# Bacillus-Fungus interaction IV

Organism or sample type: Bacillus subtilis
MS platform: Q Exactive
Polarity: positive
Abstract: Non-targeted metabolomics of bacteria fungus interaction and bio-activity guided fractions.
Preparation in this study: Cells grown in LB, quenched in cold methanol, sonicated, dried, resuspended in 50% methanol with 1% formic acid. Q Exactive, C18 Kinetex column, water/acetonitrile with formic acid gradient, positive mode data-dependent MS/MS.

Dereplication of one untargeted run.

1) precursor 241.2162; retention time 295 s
Very strong (70-100%):
83.086 [C6H11+ loss of C9H18O2]; 205.195 [C15H25+ loss of 2 H2O]
Strong (30-70%):
81.070 [C6H9+ loss of C9H20O2]; 85.101 [C6H13+ loss of C9H16O2]; 93.070 [C7H9+ loss of C8H20O2]; 95.086 [C7H11+ loss of C8H18O2]; 97.065 [C6H9O+ loss of C9H20O]; 97.101 [C7H13+ loss of C8H16O2]; 107.086 [C8H11+ loss of C7H18O2]; 109.101 [C8H13+ loss of C7H16O2]; 121.101 [C9H13+ loss of C6H16O2]; 123.117 [C9H15+ loss of C6H14O2]; 135.117; 139.112 [C9H15O+ loss of C6H14O]; 149.133; 223.206 [C15H27O+ loss of H2O]
Medium (10-30%):
111.081 [C7H11O+ loss of C8H18O]; 125.096 [C8H13O+ loss of C7H16O]
Identity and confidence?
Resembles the [M+H]+ spectrum of Lactobacillic acid (CCCCCCC1CC1CCCCCCCCCC(=O)O, m/z 297.2788); the precursor differs by -C4H8. So [M+H]+ of C15H28O2. The scaffold is a hypothesis.

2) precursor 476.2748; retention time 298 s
Very strong (70-100%):
419.217 [C18H37NaO7P+ loss of C3H7N]
Strong (30-70%):
401.207 [C18H35NaO6P+ loss of C3H9NO]
Medium (10-30%):
299.258 [C18H35O3+ loss of C3H9NNaO4P]
Weak (0-10%):
120.966; 176.993; 195.003 [C3H9NaO6P+]; 339.250; 476.276 [precursor]
Identity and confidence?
C21H44NNaO7P+; most likely C21H44NO7P as [M+Na]+. No structure assigned. Estimated probability 0.99.
Structure candidates for C21H44NO7P [M+Na]+, most likely first: 30% CCC(C)CCCCCCCCCCC(=O)OCC(O)COP(=O)(O)OCCNC; 14% CCCCCCCCCCCCCCC(=O)OCC(O)COP(=O)(O)OCCNC (in silico); 56% none of these

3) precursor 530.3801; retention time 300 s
Very strong (70-100%):
115.087 [C5H11N2O+]
Strong (30-70%):
84.045 [C4H6NO+]; 102.055 [C4H8NO2+]; 116.071 [C5H10NO2+]; 133.097 [C5H13N2O2+]; 530.381 [precursor]
Medium (10-30%):
268.264 [C17H34NO+]; 398.290 [C22H40NO5+ loss of C5H12N2O2]
Weak (0-10%):
83.086; 84.081; 91.907; 130.050; 208.108; 226.119 [C10H16N3O3+]; 244.129; 251.237; 370.295 [C21H40NO4+ loss of C6H12N2O3]; 512.368
What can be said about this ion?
C27H52N3O7+; most likely C27H51N3O7 as [M+H]+. No structure assigned. Class: Polypeptides. Estimated probability 0.99.
Structure candidates for C27H51N3O7 [M+H]+, most likely first: 23% CCCCCCCCCCCCCCC(O)CC(=O)NC(CCC(=O)O)C(=O)NC(CCCN)C(=O)O (in silico); 77% none of these

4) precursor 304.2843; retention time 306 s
Very strong (70-100%):
304.285 [precursor]
Strong (30-70%):
122.081 [C4H12NO3+ loss of C13H26]
Medium (10-30%):
256.264 [C16H34NO+ loss of CH4O2]
Weak (0-10%):
85.101 [C6H13+]; 86.060 [C4H8NO+]; 88.076 [C4H10NO+]; 104.071; 118.086 [C5H12NO2+ loss of C12H26O]
What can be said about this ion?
The ion is C17H38NO3+. Estimated probability 0.99.

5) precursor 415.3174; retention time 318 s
Very strong (70-100%):
90.055 [C3H8NO2+]; 147.077 [C5H11N2O3+]; 280.264 [C18H34NO+ loss of C4H9NO4]; 298.274 [C18H36NO2+ loss of C4H7NO3]; 326.269 [C19H36NO3+ loss of C3H7NO2]
Medium (10-30%):
83.086 [C6H11+]; 95.086 [C7H11+]; 97.101 [C7H13+]; 101.071 [C4H9N2O+]; 251.237 [C17H31O+ loss of C5H12N2O4]; 308.258 [C19H34NO2+ loss of C3H9NO3]; 312.289 [C19H38NO2+ loss of C3H5NO3]
Weak (0-10%):
109.101 [C8H13+]; 129.066 [C5H9N2O2+]; 135.117 [C10H15+]; 159.076 [C6H11N2O3+]; 233.227 [C17H29+ loss of C5H14N2O5]; 340.286 [C20H38NO3+ loss of C2H5NO2]
Which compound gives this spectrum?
C22H43N2O5+; most likely C22H42N2O5 as [M+H]+. No structure assigned. Estimated probability 0.98.

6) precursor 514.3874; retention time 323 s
Very strong (70-100%):
115.087 [C5H11N2O+]
Medium (10-30%):
84.045 [C4H6NO+]; 102.055 [C4H8NO2+]; 116.071 [C5H10NO2+]; 116.090; 133.097 [C5H13N2O2+]; 514.386 [precursor]
Weak (0-10%):
97.076; 226.119; 382.296; 383.299
Identity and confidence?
C27H52N3O6+; most likely C27H51N3O6 as [M+H]+. No structure assigned. Estimated probability 0.98.
Structure candidates for C27H51N3O6 [M+H]+, most likely first: 12% CCCCCCCCCCCCCCCCC(=O)NC(CCC(=O)O)C(=O)NC(CCCN)C(=O)O (in silico); 4% CCC(C)CCCCCCCCCCCCC(=O)NC(CCC(=O)O)C(=O)NC(CCCN)C(=O)O (in silico); 3% CC(C)CCCCCCCCCCCCCC(=O)NC(CCC(=O)O)C(=O)NC(CCCN)C(=O)O (in silico); 81% none of these

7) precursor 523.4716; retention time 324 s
Very strong (70-100%):
523.473 [precursor]
Strong (30-70%):
81.070 [C6H9+]; 95.086 [C7H11+]
Medium (10-30%):
83.086 [C6H11+]; 85.101 [C6H13+]; 97.101 [C7H13+]; 109.101 [C8H13+]; 111.117 [C8H15+]; 123.117 [C9H15+]; 137.133 [C10H17+]
Weak (0-10%):
79.054; 85.065; 101.023; 125.133 [C9H17+]; 151.149 [C11H19+]; 207.211 [C15H27+]; 225.222 [C15H29O+]; 447.347
Annotation?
Best ion formula, uncertain: C33H63O4+. Estimated probability 0.66.

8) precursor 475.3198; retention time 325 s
Very strong (70-100%):
150.059 [C5H12NO2S+]
Strong (30-70%):
104.053 [C4H10NS+]; 133.032 [C5H9O2S+]
Medium (10-30%):
113.071 [C5H9N2O+]; 207.080; 280.264 [C18H34NO+ loss of C6H13NO4S]; 298.275 [C18H36NO2+ loss of C6H11NO3S]; 326.270 [C19H36NO3+ loss of C5H11NO2S]
Weak (0-10%):
97.101; 102.055; 159.077 [C6H11N2O3+]; 161.075; 233.227; 251.047; 251.237; 363.175
What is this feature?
C24H47N2O5S+; most likely C24H46N2O5S as [M+H]+. No structure assigned. Class: Carboxylic acids and derivatives. Estimated probability 0.98.
Structure candidates for C24H46N2O5S [M+H]+, most likely first: 21% CCCCCCCCCCCCCCC(O)CC(=O)NCC(=O)NC(CCSC)C(=O)O (in silico); 79% none of these
